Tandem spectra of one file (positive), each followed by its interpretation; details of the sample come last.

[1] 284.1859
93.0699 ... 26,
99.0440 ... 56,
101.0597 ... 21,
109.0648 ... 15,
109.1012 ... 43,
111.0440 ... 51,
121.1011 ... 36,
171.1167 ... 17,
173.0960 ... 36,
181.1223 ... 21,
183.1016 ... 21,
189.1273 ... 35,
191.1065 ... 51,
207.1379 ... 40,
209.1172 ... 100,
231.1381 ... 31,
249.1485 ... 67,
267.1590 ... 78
C15H26NO4+; most likely C15H22O4 as [M+NH4]+. No structure assigned. Estimated probability 0.98. Retention time: 6.8 min.

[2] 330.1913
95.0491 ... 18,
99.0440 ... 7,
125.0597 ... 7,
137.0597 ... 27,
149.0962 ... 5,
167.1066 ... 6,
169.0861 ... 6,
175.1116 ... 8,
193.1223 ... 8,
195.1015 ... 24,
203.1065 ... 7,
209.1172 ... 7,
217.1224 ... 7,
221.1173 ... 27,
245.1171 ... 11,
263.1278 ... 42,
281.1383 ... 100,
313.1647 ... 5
Assigned ions: 281.1383 C15H21O5+, 263.1278 C15H19O4+, 221.1173 C13H17O3+, 195.1015 C11H15O3+, 137.0597 C8H9O2+, 95.0491 C6H7O+. C16H28NO6+; most likely C16H24O6 as [M+NH4]+. No structure assigned. Estimated probability 0.99. Retention time: 6.8 min.

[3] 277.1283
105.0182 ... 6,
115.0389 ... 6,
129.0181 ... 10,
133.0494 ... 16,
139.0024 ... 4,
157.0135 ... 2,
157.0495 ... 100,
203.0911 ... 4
C12H20O7, seen as [M+H]+. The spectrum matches Triethyl citrate, CCOC(=O)CC(O)(CC(=O)OCC)C(=O)OCC (MSI level 2). Retention time: 6.9 min.

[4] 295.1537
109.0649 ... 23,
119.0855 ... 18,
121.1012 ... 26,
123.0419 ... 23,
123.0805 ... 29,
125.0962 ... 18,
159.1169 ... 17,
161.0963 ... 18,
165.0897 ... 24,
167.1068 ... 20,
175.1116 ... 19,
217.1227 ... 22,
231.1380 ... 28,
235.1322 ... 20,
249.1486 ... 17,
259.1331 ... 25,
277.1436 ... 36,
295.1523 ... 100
Best ion formula, uncertain: C16H23O5+. Estimated probability 0.66. Retention time: 7.0 min.
Possible structures for C16H22O5 [M+H]+ (probability): CC1=C(C=O)OC2OC3(C)CCC4C(C)CCC1C24OO3: 0.07; C=C1C(=O)OC2OC3(C)CCC4C(C)CCC1(C)C24OO3: 0.05; none of these: 0.88

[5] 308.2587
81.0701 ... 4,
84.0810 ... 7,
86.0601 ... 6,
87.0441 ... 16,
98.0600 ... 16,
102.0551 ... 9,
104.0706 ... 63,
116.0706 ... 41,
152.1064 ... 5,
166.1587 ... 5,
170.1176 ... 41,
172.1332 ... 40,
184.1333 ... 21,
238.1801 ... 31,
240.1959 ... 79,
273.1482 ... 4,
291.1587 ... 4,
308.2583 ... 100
Assigned ions: 240.1959 C14H26NO2+, 170.1176 C9H16NO2+, 104.0706 C4H10NO2+. The ion is C19H34NO2+. Estimated probability 1.00. Retention time: 7.1 min.

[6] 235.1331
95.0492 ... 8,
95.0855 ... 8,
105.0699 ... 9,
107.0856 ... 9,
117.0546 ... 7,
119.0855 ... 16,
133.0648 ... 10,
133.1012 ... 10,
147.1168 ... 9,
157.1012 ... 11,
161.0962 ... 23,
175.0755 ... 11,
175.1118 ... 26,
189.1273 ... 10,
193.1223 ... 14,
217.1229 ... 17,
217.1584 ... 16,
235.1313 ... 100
Level 3: related to the [M+H]+ ion of Eremofortin B, CC(C)=C1CC2(C)C(=CC1=O)C1OC1C(O)C2C, with -CH2 (-14.0157 Da). So [M+H]+ of C14H18O3. The link is tentative. Retention time: 7.1 min.

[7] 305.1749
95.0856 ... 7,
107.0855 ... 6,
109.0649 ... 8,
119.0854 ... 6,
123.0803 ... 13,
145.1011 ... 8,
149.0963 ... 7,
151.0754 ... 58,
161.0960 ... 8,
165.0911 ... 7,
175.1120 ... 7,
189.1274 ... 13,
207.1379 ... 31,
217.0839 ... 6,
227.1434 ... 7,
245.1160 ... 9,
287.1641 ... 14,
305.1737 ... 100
The ion is C18H25O4+. Estimated probability 1.00. Retention time: 7.2 min.

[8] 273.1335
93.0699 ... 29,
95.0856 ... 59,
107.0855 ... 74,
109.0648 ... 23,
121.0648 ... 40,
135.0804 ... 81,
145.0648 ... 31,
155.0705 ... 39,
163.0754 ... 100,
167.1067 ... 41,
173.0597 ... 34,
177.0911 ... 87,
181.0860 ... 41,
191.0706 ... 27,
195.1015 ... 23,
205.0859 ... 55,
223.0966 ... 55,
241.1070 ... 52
C13H21O6+; most likely C13H20O6 as [M+H]+. No structure assigned. Estimated probability 0.98. Retention time: 7.2 min.

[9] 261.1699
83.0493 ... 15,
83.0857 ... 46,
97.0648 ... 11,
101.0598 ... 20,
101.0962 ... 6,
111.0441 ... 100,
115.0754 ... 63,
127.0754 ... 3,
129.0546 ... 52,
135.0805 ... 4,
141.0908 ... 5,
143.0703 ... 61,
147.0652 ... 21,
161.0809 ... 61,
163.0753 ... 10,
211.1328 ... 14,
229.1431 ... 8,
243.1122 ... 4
C13H25O5+; most likely C13H24O5 as [M+H]+. No structure assigned. Estimated probability 0.99. Retention time: 7.2 min.
Possible structures for C13H24O5 [M+H]+ (probability): 6-O-(6-hydroxyhexyl) 1-O-methyl hexanedioate, COC(=O)CCCCC(=O)OCCCCCCO: 0.10; none of these: 0.90

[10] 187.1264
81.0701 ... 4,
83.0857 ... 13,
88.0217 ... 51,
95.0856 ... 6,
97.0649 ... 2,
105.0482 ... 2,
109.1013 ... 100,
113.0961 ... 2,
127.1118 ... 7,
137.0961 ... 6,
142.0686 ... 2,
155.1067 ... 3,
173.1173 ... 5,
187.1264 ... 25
C9H19N2S+; most likely C9H18N2S as [M+H]+. No structure assigned. Estimated probability 0.77. Retention time: 7.3 min.
Possible structures for C9H18N2S [M+H]+ (probability): 3-cyclohexyl-1,1-dimethylthiourea, CN(C)C(=S)NC1CCCCC1: 0.38; none of these: 0.62

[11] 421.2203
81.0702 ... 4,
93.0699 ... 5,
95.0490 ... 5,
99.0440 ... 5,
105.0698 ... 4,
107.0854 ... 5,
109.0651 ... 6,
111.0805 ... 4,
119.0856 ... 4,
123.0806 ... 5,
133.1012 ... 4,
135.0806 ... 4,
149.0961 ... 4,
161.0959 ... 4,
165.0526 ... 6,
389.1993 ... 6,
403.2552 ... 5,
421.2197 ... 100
Main product ions: 165.0526 C7H10NaO3+, 109.0651 C7H9O+, 107.0854 C8H11+, 99.0440 C5H7O2+, 95.0490 C6H7O+, 93.0699 C7H9+. C21H34NaO7+; most likely C21H34O7 as [M+Na]+. No structure assigned. Estimated probability 0.95. Retention time: 7.3 min.
Possible structures for C21H34O7 [M+Na]+ (probability): Neorustmicin B, CCC1OC(=O)C(C)C(=O)C2(O)COC(OC)(CC(C)CC(C)=CC1(C)O)C2: 0.40; CCC1OC(=O)C(C)C(=O)CC(O)C(C)(OC)CC(C)C(=O)C(C)=CC1(C)O: 0.05; none of these: 0.55

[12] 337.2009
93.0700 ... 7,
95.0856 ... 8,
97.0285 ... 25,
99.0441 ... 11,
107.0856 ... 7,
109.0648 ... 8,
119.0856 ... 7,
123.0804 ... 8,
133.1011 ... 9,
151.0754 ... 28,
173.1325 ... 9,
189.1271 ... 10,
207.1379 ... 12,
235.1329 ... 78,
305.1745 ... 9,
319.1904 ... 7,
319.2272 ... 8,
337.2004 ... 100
Fragments: 235.1329 C14H19O3+, 151.0754 C9H11O2+, 97.0285 C5H5O2+. The ion is C19H29O5+. Estimated probability 1.00. Retention time: 7.5 min.

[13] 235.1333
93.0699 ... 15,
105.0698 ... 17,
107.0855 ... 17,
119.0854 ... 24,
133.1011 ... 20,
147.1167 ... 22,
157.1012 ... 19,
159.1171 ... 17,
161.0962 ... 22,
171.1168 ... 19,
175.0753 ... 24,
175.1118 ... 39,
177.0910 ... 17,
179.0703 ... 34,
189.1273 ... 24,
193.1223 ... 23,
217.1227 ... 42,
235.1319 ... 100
Assigned ions: 217.1227 C14H17O2+, 175.1118 C12H15O+. The ion is C14H19O3+. Estimated probability 1.00. May be an in-source fragment of scan 12. Retention time: 7.5 min.

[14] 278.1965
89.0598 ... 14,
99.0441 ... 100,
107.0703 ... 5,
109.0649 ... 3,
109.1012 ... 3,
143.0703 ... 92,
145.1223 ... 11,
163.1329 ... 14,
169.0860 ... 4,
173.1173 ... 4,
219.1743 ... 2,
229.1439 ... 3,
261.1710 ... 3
C13H28NO5+; most likely C13H24O5 as [M+NH4]+. No structure assigned. Estimated probability 0.99. Retention time: 7.5 min.
Possible structures for C13H24O5 [M+NH4]+ (probability): 2-(2-butoxyethoxy)ethyl 4-oxopentanoate, CCCCOCCOCCOC(=O)CCC(C)=O: 0.40; none of these: 0.60

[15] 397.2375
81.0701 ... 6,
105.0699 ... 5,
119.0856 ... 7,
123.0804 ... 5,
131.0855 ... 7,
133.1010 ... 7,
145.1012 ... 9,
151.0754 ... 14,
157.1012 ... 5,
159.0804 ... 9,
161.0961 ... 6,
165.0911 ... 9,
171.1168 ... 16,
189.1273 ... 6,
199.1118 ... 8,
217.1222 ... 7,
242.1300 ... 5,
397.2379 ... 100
Fragments: 171.1168 C13H15+, 151.0754 C9H11O2+, 145.1012 C11H13+. The ion is C25H33O4+. Estimated probability 1.00. Retention time: 7.6 min.

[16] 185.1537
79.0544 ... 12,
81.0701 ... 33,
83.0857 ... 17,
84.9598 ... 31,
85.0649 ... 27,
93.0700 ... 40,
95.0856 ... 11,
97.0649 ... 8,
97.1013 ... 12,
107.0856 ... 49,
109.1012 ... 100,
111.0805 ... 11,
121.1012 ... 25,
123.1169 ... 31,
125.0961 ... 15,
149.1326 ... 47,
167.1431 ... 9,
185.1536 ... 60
C11H21O2+; most likely C11H20O2 as [M+H]+. No structure assigned. Estimated probability 0.90. Retention time: 7.6 min.

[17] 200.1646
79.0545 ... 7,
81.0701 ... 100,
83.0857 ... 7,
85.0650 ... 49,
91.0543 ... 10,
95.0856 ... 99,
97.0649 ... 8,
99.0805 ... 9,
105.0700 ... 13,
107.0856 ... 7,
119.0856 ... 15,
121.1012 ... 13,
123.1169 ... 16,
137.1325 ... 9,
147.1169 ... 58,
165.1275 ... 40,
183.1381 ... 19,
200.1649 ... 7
The ion is C11H22NO2+. Estimated probability 0.96. Retention time: 7.7 min.

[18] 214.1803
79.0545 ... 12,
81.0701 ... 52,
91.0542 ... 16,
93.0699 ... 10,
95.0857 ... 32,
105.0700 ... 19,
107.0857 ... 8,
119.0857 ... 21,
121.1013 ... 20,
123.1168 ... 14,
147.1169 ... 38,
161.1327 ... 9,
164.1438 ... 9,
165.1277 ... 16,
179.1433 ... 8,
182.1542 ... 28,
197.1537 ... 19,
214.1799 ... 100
The ion is C12H24NO2+. Estimated probability 1.00. Retention time: 7.7 min.

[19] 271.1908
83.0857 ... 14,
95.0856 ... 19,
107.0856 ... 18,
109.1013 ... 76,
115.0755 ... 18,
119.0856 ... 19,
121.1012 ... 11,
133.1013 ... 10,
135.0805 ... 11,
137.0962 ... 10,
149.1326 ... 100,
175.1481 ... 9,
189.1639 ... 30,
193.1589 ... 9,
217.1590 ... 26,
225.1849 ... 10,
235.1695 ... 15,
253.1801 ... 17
C15H27O4+; most likely C15H26O4 as [M+H]+. No structure assigned. Estimated probability 0.92. Retention time: 7.7 min.

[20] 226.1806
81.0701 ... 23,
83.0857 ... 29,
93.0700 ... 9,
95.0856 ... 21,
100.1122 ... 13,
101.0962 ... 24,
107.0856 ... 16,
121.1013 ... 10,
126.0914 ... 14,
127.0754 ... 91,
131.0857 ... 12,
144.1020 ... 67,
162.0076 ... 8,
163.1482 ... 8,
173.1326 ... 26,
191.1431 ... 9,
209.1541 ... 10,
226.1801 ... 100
C13H24NO2+; most likely C13H23NO2 as [M+H]+. No structure assigned. Estimated probability 0.93. Retention time: 7.7 min.

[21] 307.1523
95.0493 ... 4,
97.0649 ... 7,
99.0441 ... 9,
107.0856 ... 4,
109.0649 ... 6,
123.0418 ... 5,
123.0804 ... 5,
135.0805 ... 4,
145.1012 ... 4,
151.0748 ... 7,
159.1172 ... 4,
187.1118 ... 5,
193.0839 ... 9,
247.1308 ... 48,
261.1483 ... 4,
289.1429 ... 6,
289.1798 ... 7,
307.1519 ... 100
Fragments: 247.1308 C13H20NaO3+, 99.0441 C5H7O2+. C15H24NaO5+; most likely C15H24O5 as [M+Na]+. No structure assigned. Estimated probability 0.96. Retention time: 7.8 min.

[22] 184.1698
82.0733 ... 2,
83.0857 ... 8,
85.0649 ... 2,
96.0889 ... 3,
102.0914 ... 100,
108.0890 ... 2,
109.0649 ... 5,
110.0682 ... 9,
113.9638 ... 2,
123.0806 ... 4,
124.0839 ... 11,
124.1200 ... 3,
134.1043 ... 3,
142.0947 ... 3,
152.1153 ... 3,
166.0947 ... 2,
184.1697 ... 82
C11H22NO+; most likely C11H21NO as [M+H]+. No structure assigned. Estimated probability 0.96. Retention time: 7.8 min.

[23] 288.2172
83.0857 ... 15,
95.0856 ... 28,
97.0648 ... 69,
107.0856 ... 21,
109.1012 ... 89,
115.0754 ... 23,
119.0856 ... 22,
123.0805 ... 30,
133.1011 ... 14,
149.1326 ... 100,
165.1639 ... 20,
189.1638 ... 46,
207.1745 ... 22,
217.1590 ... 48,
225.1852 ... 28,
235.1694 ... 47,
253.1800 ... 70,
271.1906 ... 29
C15H30NO4+; most likely C15H26O4 as [M+NH4]+. No structure assigned. Estimated probability 0.97. Retention time: 7.9 min.

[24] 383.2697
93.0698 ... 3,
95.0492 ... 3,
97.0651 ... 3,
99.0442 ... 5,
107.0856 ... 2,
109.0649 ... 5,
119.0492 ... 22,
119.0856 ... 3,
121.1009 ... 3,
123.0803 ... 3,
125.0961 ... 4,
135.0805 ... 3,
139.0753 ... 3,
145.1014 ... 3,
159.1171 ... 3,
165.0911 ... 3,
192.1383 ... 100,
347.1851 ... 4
The ion is C24H35N2O2+. Estimated probability 0.95. Retention time: 7.9 min.

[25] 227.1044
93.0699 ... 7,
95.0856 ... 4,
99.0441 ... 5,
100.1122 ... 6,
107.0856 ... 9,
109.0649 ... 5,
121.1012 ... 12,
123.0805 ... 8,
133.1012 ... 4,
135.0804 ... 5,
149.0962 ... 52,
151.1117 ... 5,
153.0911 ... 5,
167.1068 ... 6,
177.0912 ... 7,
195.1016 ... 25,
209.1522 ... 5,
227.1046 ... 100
The ion is C13H16NaO2+. Another ion of the same compound would help confirm this. Estimated probability 0.91. Retention time: 7.9 min.

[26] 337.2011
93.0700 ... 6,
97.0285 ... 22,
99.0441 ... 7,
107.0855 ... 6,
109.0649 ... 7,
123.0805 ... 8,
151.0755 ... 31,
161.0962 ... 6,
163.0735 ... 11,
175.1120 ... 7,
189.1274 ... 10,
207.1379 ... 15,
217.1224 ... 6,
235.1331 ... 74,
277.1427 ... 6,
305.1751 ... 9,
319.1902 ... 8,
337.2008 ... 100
The ion is C19H29O5+. Estimated probability 1.00. Retention time: 7.9 min.

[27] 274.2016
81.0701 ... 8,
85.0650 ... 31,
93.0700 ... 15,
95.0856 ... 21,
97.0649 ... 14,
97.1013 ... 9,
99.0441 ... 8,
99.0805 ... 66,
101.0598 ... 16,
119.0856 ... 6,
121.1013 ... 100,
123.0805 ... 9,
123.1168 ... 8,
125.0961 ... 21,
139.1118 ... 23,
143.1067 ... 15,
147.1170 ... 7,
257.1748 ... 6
Main product ions: 139.1118 C9H15O+, 99.0805 C6H11O+, 85.0650 C5H9O+. The ion is C14H28NO4+. Estimated probability 0.98. Retention time: 7.9 min.

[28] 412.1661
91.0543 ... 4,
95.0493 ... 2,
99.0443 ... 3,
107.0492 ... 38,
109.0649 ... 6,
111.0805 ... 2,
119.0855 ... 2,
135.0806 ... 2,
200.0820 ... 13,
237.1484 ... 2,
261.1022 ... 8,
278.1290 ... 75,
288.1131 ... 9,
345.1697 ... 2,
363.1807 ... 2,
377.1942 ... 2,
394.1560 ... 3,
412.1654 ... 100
C25H21N3O3, [M+H]+: Coelenteramide or an isomer (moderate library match). OC(Cc1ccc(O)cc1)=Nc1ncc(-c2ccc(O)cc2)nc1Cc1ccccc1. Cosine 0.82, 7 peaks. Retention time: 8.0 min.

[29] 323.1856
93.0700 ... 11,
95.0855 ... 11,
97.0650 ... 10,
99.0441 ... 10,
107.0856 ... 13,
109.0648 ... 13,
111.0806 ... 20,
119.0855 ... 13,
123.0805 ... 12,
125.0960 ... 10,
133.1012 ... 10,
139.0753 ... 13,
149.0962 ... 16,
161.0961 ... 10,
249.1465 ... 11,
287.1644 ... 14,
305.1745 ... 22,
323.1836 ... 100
Assigned ions: 305.1745 C18H25O4+, 287.1644 C18H23O3+, 149.0962 C10H13O+, 111.0806 C7H11O+, 109.0648 C7H9O+, 107.0856 C8H11+. The ion is C18H27O5+. Estimated probability 0.98. Retention time: 8.0 min.

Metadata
Source given for the study: environmental samples
Acquired on: Q Exactive
Preparation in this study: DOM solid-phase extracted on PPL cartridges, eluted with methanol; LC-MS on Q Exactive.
This injection: extract: PPL solid-phase extraction, methanol; setting: water depth 12 m; material: seawater dissolved organic matter (PPL extract)
Title: DOM - Patagonia Fjord
Keywords: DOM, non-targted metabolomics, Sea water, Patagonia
